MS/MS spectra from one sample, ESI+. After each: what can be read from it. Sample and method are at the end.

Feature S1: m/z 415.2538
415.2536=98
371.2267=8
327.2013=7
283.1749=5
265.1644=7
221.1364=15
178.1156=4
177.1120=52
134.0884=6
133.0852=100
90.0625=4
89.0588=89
C18H38O10, seen as [M+H]+. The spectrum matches Nonaethylene glycol, OCCOCCOCCOCCOCCOCCOCCOCCOCCO (MSI level 2). Retention 2.6 min.
Peak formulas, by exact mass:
- 415.2536 C18H39O10+ precursor
- 371.2267 C16H35O9+ loss of C2H4O
- 327.2013 C14H31O8+ (*OCCOCCOCCOCCOCCOCCOCCO)
- 283.1749 C12H27O7+ (*OCCOCCOCCOCCOCCOCCO)
- 265.1644 C12H25O6+ (*CCOCCOCCOCCOCCOCCO)
- 221.1364 C10H21O5+ (*CCOCCOCCOCCOCCO)
- 133.0852 C6H13O3+ (*CCOCCOCCO)
- 89.0588 C4H9O2+ (*CCOCCO)

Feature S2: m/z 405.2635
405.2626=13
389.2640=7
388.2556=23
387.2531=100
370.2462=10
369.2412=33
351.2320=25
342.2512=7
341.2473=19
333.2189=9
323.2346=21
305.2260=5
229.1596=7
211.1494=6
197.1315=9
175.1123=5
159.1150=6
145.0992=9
C24H36O5, [M+H]+: 3a-7,12-diketo-cholanic-acid or an isomer (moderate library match). C12CC(=O)C3(C)C(C(C)CCC(=O)O)CCC3C1C(=O)CC1CC(O)CCC12C Ambiguous: CC(CCC(=O)O)C1CCC2C3C(=O)C(=O)C4CC(O)CCC4(C)C3CCC12C fits too. Retention 3.9 min.
Peak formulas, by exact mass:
- 405.2626 C24H37O5+ precursor
- 387.2531 C24H35O4+ loss of H2O
- 369.2412 C24H33O3+ loss of 2 H2O
- 351.2320 C24H31O2+ loss of 3 H2O
- 341.2473 C23H33O2+ loss of CH2O2 + H2O
- 333.2189 C24H29O+ loss of H8O4
- 323.2346 C23H31O+ loss of CH6O4
- 305.2260 C23H29+ loss of CH8O5
- 197.1315 C15H17+

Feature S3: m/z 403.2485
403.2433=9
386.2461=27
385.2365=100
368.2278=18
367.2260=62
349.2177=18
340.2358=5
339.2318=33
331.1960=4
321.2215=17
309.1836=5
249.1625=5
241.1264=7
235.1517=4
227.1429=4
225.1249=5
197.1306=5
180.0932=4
C24H34O5, [M+H]+: Dehydrocholic acid or an isomer (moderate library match). CC(CCC(=O)O)C1CCC2C3C(=O)CC4CC(=O)CCC4(C)C3CC(=O)C12C. Retention 4.2 min.
Peak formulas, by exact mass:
- 403.2433 C24H35O5+ precursor
- 386.2461 C24H34O4+•
- 385.2365 C24H33O4+ loss of H2O
- 367.2260 C24H31O3+ loss of 2 H2O
- 339.2318 C23H31O2+ loss of CH2O2 + H2O
- 321.2215 C23H29O+ loss of CH6O4
- 309.1836 C21H25O2+ loss of C3H10O3
- 235.1517 C11H23O5+ loss of C13H12
- 227.1429 C16H19O+ loss of C8H16O4
- 197.1306 C15H17+

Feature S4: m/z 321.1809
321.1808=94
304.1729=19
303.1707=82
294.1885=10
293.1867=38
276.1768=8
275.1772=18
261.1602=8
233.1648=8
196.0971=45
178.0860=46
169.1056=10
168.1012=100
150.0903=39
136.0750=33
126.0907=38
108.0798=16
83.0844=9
The ion is C17H25N2O4+. Estimated probability 1.00. Retention 3.5 min.
Peak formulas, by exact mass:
- 321.1808 C17H25N2O4+ precursor
- 303.1707 C17H23N2O3+ loss of H2O
- 293.1867 C16H25N2O3+ loss of CO
- 261.1602 C15H21N2O2+ loss of C2H4O2
- 233.1648 C14H21N2O+ loss of C3H4O3
- 196.0971 C10H14NO3+ loss of C7H11NO
- 178.0860 C10H12NO2+ loss of C7H13NO2
- 168.1012 C9H14NO2+ loss of C8H11NO2
- 150.0903 C9H12NO+ loss of C8H13NO3
- 136.0750 C8H10NO+ loss of C9H15NO3
- 126.0907 C7H12NO+ loss of C10H13NO3
- 108.0798 C7H10N+
- 83.0844 C6H11+

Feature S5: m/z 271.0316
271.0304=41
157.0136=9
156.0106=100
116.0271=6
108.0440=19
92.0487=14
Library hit: sulfamethizole; C9H10N4O2S2; [M+H]+; Cc1nnc(NS(=O)(=O)c2ccc(N)cc2)s1. Retention 2.5 min.
Peak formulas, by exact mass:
- 271.0304 C9H11N4O2S2+ precursor
- 156.0106 C6H6NO2S+ (*S(=O)(=O)c1ccc(N)cc1)
- 116.0271 C3H6N3S+ loss of C6H5NO2S
- 108.0440 C6H6NO+ loss of C3H5N3OS2
- 92.0487 C6H6N+ (*c1ccc(N)cc1)

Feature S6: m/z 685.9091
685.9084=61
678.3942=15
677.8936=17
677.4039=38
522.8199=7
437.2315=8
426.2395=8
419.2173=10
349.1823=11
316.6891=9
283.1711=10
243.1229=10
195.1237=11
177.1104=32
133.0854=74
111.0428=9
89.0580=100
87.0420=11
No confident match or formula. Retention 3.5 min.

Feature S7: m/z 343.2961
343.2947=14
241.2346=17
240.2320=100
The ion is C19H39N2O3+. Likely class: Carboxylic acids and derivatives. Estimated probability 1.00. Retention 4.6 min.
Peak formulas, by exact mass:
- 343.2947 C19H39N2O3+ precursor
- 240.2320 C15H30NO+ loss of C4H9NO2

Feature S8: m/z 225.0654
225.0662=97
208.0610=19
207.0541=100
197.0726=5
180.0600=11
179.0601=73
[M+H]+, C13H8N2O2, O=C(O)c1cccc2nc3ccccc3nc12, phenazine-1-carboxylic acid [level 2]. Retention 3.9 min.
Peak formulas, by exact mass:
- 225.0662 C13H9N2O2+ precursor
- 207.0541 C13H7N2O+ loss of H2O
- 179.0601 C12H7N2+ loss of CH2O2

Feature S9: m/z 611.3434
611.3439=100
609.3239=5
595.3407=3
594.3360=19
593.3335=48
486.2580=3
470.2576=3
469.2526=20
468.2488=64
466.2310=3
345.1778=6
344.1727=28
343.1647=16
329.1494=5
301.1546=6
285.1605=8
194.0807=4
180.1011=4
Ion C33H47N4O7+, likely [M+H]+ of C33H46N4O7; structure open. Estimated probability 0.97. Retention 3.6 min.
Possible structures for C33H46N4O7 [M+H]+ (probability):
- CCC1C(C=C2NC(Cc3[nH]c(CC4NC(=O)C(C(C)O)=C4C)c(C)c3CCC(=O)O)=C(CCC(=O)O)C2C)NC(=O)C1C, p=6%
- CC=C1C(O)NC(Cc2[nH]c(C=c3[nH]c(=C(O)C4NC(=O)C(C)C4CC)c(C)c3CCC(=O)O)c(CCC(=O)O)c2C)C1C, p=6%
- something else, p=88%
Peak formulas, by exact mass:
- 611.3439 C33H47N4O7+ precursor
- 593.3335 C33H45N4O6+ loss of H2O
- 486.2580 C26H36N3O6+ loss of C7H11NO
- 466.2310 C26H32N3O5+ loss of C7H15NO2
- 344.1727 C22H22N3O+
- 343.1647 C19H23N2O4+
- 329.1494 C18H21N2O4+
- 301.1546 C17H21N2O3+
- 285.1605 C17H21N2O2+
- 194.0807 C10H12NO3+
- 180.1011 C10H14NO2+

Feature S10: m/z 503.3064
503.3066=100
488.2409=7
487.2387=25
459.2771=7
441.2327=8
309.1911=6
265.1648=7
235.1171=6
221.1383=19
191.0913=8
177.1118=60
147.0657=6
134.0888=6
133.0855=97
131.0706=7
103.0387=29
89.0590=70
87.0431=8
Formula C22H46O12, ion [M+H]+. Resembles undecaethylene glycol (OCCOCCOCCOCCOCCOCCOCCOCCOCCOCCOCCO) but not peak for peak; possibly an isomer. Retention 2.8 min.
Peak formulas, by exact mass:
- 503.3066 C22H47O12+ precursor
- 265.1648 C12H25O6+
- 221.1383 C10H21O5+
- 133.0855 C6H13O3+
- 131.0706 C6H11O3+
- 89.0590 C4H9O2+
- 87.0431 C4H7O2+

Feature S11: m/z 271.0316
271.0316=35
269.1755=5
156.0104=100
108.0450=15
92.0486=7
Best structure, with high confidence: sulfamethizole, Cc1nnc(NS(=O)(=O)c2ccc(N)cc2)s1 (C9H10N4O2S2, [M+H]+). Likely class: Benzene and substituted derivatives. Estimated probability 0.91. Retention 2.5 min.
Possible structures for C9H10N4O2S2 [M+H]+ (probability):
- sulfamethizole, Cc1nnc(NS(=O)(=O)c2ccc(N)cc2)s1, p=91%
- something else, p=9%
Peak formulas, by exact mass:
- 271.0316 C9H11N4O2S2+ precursor
- 156.0104 C6H6NO2S+ (*S(=O)(=O)c1ccc(N)cc1)
- 108.0450 C6H6NO+ loss of C3H5N3OS2
- 92.0486 C6H6N+ (*c1ccc(N)cc1)

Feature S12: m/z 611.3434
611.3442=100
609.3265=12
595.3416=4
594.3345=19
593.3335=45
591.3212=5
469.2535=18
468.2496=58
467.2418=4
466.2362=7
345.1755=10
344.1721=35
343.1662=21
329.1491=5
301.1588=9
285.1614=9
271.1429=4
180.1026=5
Ion C33H47N4O7+, likely [M+H]+ of C33H46N4O7; structure open. Estimated probability 0.96. Retention 3.5 min.
Possible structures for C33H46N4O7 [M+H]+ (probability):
- CCC1C(C=C2NC(Cc3[nH]c(CC4NC(=O)C(C(C)O)=C4C)c(C)c3CCC(=O)O)=C(CCC(=O)O)C2C)NC(=O)C1C, p=6%
- CC=C1C(O)NC(Cc2[nH]c(C=c3[nH]c(=C(O)C4NC(=O)C(C)C4CC)c(C)c3CCC(=O)O)c(CCC(=O)O)c2C)C1C, p=6%
- something else, p=88%
Peak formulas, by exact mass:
- 611.3442 C33H47N4O7+ precursor
- 593.3335 C33H45N4O6+ loss of H2O
- 467.2418 C28H35O6+ loss of C5H12N4O
- 466.2362 C31H32NO3+ loss of C2H15N3O4
- 344.1721 C19H24N2O4+•
- 329.1491 C18H21N2O4+
- 301.1588 C22H21O+
- 285.1614 C22H21+
- 271.1429 C16H19N2O2+

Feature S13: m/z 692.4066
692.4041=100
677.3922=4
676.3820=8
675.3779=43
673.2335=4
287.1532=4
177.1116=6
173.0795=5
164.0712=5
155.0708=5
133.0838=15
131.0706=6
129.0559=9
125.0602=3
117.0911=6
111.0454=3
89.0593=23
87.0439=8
The ion is C30H62NO16+. Estimated probability 0.95. Retention 3.0 min.
Peak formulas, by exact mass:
- 692.4041 C30H62NO16+ precursor
- 675.3779 C30H59O16+ loss of NH3
- 173.0795 C8H13O4+
- 131.0706 C6H11O3+
- 125.0602 C7H9O2+
- 117.0911 C6H13O2+
- 89.0593 C4H9O2+
- 87.0439 C4H7O2+

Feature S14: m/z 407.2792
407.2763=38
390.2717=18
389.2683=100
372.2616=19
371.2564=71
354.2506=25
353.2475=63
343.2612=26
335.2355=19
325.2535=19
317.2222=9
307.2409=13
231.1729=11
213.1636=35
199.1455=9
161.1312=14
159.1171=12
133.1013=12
Tentative: 3-alpha-7-beta-12-keto (C24H38O5, [M+H]+), CC(CCC(=O)O)C1CCC2C3C(O)CC4CC(O)CCC4(C)C3CC(=O)C12C, or a close isomer. Retention 3.7 min.
Peak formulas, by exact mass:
- 407.2763 C24H39O5+ precursor
- 389.2683 C24H37O4+ loss of H2O
- 371.2564 C24H35O3+ loss of 2 H2O
- 353.2475 C24H33O2+ loss of 3 H2O
- 343.2612 C23H35O2+ loss of CH2O2 + H2O
- 335.2355 C24H31O+ loss of H8O4
- 307.2409 C23H31+ loss of CH8O5
- 231.1729 C16H23O+ loss of C8H16O4
- 213.1636 C16H21+ loss of C8H18O5
- 161.1312 C12H17+
- 159.1171 C12H15+
- 133.1013 C10H13+

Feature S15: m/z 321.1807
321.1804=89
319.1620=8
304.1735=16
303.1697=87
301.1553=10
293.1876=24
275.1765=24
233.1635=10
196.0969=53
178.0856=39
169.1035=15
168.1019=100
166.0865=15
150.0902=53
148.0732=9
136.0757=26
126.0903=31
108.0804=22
The ion is C17H25N2O4+. Estimated probability 1.00. Retention 3.5 min.
Peak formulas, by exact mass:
- 321.1804 C17H25N2O4+ precursor
- 303.1697 C17H23N2O3+ loss of H2O
- 233.1635 C14H21N2O+ loss of C3H4O3
- 196.0969 C10H14NO3+ loss of C7H11NO
- 178.0856 C10H12NO2+ loss of C7H13NO2
- 168.1019 C9H14NO2+ loss of C8H11NO2
- 166.0865 C9H12NO2+ loss of C8H13NO2
- 150.0902 C9H12NO+ loss of C8H13NO3
- 136.0757 C8H10NO+ loss of C9H15NO3
- 126.0903 C7H12NO+ loss of C10H13NO3
- 108.0804 C7H10N+

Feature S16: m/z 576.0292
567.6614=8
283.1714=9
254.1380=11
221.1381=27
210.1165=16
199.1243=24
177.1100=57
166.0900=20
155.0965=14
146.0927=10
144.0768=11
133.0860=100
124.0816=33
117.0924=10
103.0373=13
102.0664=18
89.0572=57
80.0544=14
Formula C21H15BrFN7O7 ([M+H]+), rings plus double bonds: 17. No structure assigned. Retention 3.9 min.
Peak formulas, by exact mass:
- 166.0900 C9H11FN2+•
- 144.0768 C5H10N3O2+
- 102.0664 C3H8N3O+

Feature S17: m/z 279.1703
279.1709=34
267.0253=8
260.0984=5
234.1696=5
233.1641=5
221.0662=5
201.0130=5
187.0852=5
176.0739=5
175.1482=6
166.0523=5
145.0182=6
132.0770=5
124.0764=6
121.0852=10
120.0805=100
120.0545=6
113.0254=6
Ion C15H23N2O3+, likely [M+H]+ of C15H22N2O3; structure open. Estimated probability 0.96. Retention 2.6 min.
Peak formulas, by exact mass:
- 279.1709 C15H23N2O3+ precursor
- 233.1641 C14H21N2O+ loss of CH2O2
- 175.1482 C13H19+ loss of C2H4N2O3
- 120.0805 C8H10N+ loss of C7H13NO3

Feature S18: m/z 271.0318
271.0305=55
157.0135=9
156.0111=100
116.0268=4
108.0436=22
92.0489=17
Putatively sulfamethizole (C9H10N4O2S2, [M+H]+): Cc1nnc(NS(=O)(=O)c2ccc(N)cc2)s1. Retention 2.5 min.
Peak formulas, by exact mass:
- 271.0305 C9H11N4O2S2+ precursor
- 156.0111 C6H6NO2S+ (*S(=O)(=O)c1ccc(N)cc1)
- 116.0268 C3H6N3S+ loss of C6H5NO2S
- 108.0436 C6H6NO+ loss of C3H5N3OS2
- 92.0489 C6H6N+ (*c1ccc(N)cc1)

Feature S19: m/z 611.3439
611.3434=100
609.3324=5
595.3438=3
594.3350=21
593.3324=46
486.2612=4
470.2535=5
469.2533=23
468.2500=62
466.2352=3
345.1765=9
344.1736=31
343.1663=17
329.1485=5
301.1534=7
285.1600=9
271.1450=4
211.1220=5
Ion C33H47N4O7+, likely [M+H]+ of C33H46N4O7; structure open. Estimated probability 0.97. Retention 3.5 min.
Possible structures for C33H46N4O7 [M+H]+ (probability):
- CCC1C(C=C2NC(Cc3[nH]c(CC4NC(=O)C(C(C)O)=C4C)c(C)c3CCC(=O)O)=C(CCC(=O)O)C2C)NC(=O)C1C, p=6%
- CC=C1C(O)NC(Cc2[nH]c(C=c3[nH]c(=C(O)C4NC(=O)C(C)C4CC)c(C)c3CCC(=O)O)c(CCC(=O)O)c2C)C1C, p=6%
- something else, p=88%
Peak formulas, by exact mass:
- 611.3434 C33H47N4O7+ precursor
- 593.3324 C33H45N4O6+ loss of H2O
- 486.2612 C31H36NO4+ loss of C2H11N3O3
- 466.2352 C31H32NO3+ loss of C2H15N3O4
- 344.1736 C22H22N3O+
- 329.1485 C18H21N2O4+
- 301.1534 C17H21N2O3+
- 285.1600 C17H21N2O2+
- 211.1220 C14H15N2+

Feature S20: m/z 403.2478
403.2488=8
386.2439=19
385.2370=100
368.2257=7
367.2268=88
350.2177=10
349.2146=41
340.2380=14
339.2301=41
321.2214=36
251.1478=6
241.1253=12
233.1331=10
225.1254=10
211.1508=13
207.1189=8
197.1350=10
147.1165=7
C24H34O5, [M+H]+: Dehydrocholic acid or an isomer (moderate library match). CC(CCC(=O)O)C1CCC2C3C(=O)CC4CC(=O)CCC4(C)C3CC(=O)C12C. Retention 4.2 min.
Peak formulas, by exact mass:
- 403.2488 C24H35O5+ precursor
- 386.2439 C24H34O4+•
- 385.2370 C24H33O4+ loss of H2O
- 367.2268 C24H31O3+ loss of 2 H2O
- 349.2146 C24H29O2+ loss of 3 H2O
- 340.2380 C23H32O2+•
- 339.2301 C23H31O2+ loss of CH2O2 + H2O
- 321.2214 C23H29O+ loss of CH6O4
- 225.1254 C16H17O+ loss of C8H18O4
- 147.1165 C11H15+

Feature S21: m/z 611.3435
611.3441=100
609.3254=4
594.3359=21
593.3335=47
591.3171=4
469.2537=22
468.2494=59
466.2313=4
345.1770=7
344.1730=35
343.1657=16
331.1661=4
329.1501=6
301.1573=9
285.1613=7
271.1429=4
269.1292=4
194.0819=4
Ion C33H47N4O7+, likely [M+H]+ of C33H46N4O7; structure open. Likely class: Tetrapyrroles and derivatives. Estimated probability 0.97. Retention 3.5 min.
Possible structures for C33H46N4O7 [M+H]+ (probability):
- CCC1C(C=C2NC(Cc3[nH]c(CC4NC(=O)C(C(C)O)=C4C)c(C)c3CCC(=O)O)=C(CCC(=O)O)C2C)NC(=O)C1C, p=6%
- CC=C1C(O)NC(Cc2[nH]c(C=c3[nH]c(=C(O)C4NC(=O)C(C)C4CC)c(C)c3CCC(=O)O)c(CCC(=O)O)c2C)C1C, p=6%
- something else, p=88%
Peak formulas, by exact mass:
- 611.3441 C33H47N4O7+ precursor
- 593.3335 C33H45N4O6+ loss of H2O
- 466.2313 C26H32N3O5+ loss of C7H15NO2
- 344.1730 C22H22N3O+
- 343.1657 C19H23N2O4+
- 329.1501 C18H21N2O4+
- 301.1573 C22H21O+
- 285.1613 C22H21+
- 271.1429 C16H19N2O2+

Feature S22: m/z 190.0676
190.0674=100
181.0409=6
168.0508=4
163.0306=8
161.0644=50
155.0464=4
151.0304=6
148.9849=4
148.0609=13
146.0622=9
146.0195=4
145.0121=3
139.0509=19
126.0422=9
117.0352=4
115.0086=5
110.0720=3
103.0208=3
Not annotated. Retention 2.4 min.

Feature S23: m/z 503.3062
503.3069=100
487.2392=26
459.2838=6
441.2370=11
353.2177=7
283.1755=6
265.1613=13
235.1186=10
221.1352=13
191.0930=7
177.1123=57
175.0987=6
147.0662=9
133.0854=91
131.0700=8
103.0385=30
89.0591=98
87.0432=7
Formula C22H46O12, ion [M+H]+. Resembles undecaethylene glycol (OCCOCCOCCOCCOCCOCCOCCOCCOCCOCCOCCO) but not peak for peak; possibly an isomer. Retention 2.8 min.
Peak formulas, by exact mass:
- 503.3069 C22H47O12+ precursor
- 283.1755 C12H27O7+
- 133.0854 C6H13O3+
- 131.0700 C6H11O3+
- 89.0591 C4H9O2+
- 87.0432 C4H7O2+

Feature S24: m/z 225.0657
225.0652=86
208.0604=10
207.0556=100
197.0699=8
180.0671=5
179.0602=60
[M+H]+, C13H8N2O2, O=C(O)c1cccc2nc3ccccc3nc12, phenazine-1-carboxylic acid [level 2]. Retention 4.0 min.
Peak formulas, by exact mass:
- 225.0652 C13H9N2O2+ precursor
- 207.0556 C13H7N2O+ loss of H2O
- 197.0699 C12H9N2O+ loss of CO
- 179.0602 C12H7N2+ loss of CH2O2

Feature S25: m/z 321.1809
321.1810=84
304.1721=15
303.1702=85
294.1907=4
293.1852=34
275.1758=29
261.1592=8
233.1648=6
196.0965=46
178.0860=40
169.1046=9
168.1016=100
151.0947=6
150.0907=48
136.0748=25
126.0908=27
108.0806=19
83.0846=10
The ion is C17H25N2O4+. Estimated probability 1.00. Retention 3.5 min.
Peak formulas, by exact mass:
- 321.1810 C17H25N2O4+ precursor
- 303.1702 C17H23N2O3+ loss of H2O
- 293.1852 C16H25N2O3+ loss of CO
- 275.1758 C16H23N2O2+ loss of CH2O2
- 261.1592 C15H21N2O2+ loss of C2H4O2
- 233.1648 C14H21N2O+ loss of C3H4O3
- 196.0965 C10H14NO3+ loss of C7H11NO
- 178.0860 C10H12NO2+ loss of C7H13NO2
- 168.1016 C9H14NO2+ loss of C8H11NO2
- 150.0907 C9H12NO+ loss of C8H13NO3
- 136.0748 C8H10NO+ loss of C9H15NO3
- 126.0908 C7H12NO+ loss of C10H13NO3
- 108.0806 C7H10N+
- 83.0846 C6H11+

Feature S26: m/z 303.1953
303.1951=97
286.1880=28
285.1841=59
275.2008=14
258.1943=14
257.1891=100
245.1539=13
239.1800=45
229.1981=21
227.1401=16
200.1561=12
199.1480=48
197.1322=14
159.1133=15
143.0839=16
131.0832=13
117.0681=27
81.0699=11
The ion is C19H27O3+. Estimated probability 1.00. Retention 3.7 min.
Peak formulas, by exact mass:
- 303.1951 C19H27O3+ precursor
- 285.1841 C19H25O2+ loss of H2O
- 275.2008 C18H27O2+ loss of CO
- 257.1891 C18H25O+ loss of CH2O2
- 245.1539 C16H21O2+ loss of C3H6O
- 239.1800 C18H23+ loss of CH2O2 + H2O
- 200.1561 C15H20+•
- 199.1480 C15H19+ loss of C4H8O3
- 197.1322 C15H17+ loss of C4H10O3
- 81.0699 C6H9+

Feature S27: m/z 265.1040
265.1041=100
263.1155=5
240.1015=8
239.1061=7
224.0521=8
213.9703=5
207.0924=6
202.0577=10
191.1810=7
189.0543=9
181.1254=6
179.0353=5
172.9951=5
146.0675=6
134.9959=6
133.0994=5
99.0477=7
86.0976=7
No confident match or formula. Retention 2.7 min.

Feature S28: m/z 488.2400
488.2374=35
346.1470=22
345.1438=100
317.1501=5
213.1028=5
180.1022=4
The ion is C25H34N3O7+. Estimated probability 0.96. Retention 3.6 min.
Peak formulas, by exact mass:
- 488.2374 C25H34N3O7+ precursor
- 345.1438 C18H21N2O5+ loss of C7H13NO2
- 317.1501 C17H21N2O4+ loss of C8H13NO3
- 180.1022 C10H14NO2+

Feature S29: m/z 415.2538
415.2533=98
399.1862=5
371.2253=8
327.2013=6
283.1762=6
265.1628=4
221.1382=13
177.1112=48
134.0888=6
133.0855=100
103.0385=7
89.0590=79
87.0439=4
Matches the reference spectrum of Nonaethylene glycol. Formula C18H38O10, ion [M+H]+, structure OCCOCCOCCOCCOCCOCCOCCOCCOCCO. Retention 2.6 min.
Peak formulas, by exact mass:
- 415.2533 C18H39O10+ precursor
- 371.2253 C16H35O9+ loss of C2H4O
- 327.2013 C14H31O8+ (*OCCOCCOCCOCCOCCOCCOCCO)
- 265.1628 C12H25O6+ (*CCOCCOCCOCCOCCOCCO)
- 221.1382 C10H21O5+ (*CCOCCOCCOCCOCCO)
- 133.0855 C6H13O3+ (*CCOCCOCCO)
- 89.0590 C4H9O2+ (*CCOCCO)
- 87.0439 C4H7O2+

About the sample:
Sample origin: Homo sapiens
MS platform: maXis impact HD
Method: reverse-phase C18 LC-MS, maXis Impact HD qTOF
Material: stool (fecal swab)
Extract: 90% ethanol-water
Project: American Gut Phase 1 - Metabolomics
